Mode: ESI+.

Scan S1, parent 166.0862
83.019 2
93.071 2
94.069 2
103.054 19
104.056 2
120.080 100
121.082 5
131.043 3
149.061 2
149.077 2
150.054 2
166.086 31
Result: Assigned ions: 120.080 C8H10N+, 103.054 C8H7+. [M+H]+ of C9H11NO2: Phenylalanine, NC(Cc1ccccc1)C(=O)O. Class: Carboxylic acids and derivatives. Estimated probability 0.93. Eluted at 48 s.
Chance of each structure for C9H11NO2 [M+H]+: Phenylalanine, NC(Cc1ccccc1)C(=O)O (0.93); not listed (0.07)

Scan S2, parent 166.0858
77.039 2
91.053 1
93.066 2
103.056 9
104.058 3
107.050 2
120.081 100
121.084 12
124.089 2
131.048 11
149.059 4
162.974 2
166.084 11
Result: Fragment formulas: 131.048 C9H7O+, 120.081 C8H10N+. Ion formula C9H12NO2+; adduct and structure open. Class: Carboxylic acids and derivatives. Estimated probability 1.00. Eluted at 57 s.

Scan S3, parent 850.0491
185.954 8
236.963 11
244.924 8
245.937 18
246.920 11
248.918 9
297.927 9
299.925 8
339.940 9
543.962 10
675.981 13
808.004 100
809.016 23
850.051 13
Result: No annotation. Eluted at 72 s.

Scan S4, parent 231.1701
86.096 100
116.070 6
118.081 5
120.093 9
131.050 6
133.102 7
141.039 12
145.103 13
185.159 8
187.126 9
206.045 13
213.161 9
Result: Fragment formulas: 116.070 C5H10NO2+, 86.096 C5H12N+. Likely formula C11H22N2O3 ([M+H]+, ion C11H23N2O3+). Class: Carboxylic acids and derivatives. Estimated probability 0.97. Eluted at 139 s.

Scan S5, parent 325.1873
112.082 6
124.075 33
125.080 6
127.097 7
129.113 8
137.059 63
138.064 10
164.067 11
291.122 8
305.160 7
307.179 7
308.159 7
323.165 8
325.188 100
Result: Assigned ions: 308.159 C15H22N3O4+, 164.067 C4H10N3O4+, 137.059 C8H9O2+, 129.113 C5H13N4+, 127.097 C5H11N4+, 124.075 C7H10NO+. Best formula C15H24N4O4 as [M+H]+; not identified further. Eluted at 147 s.
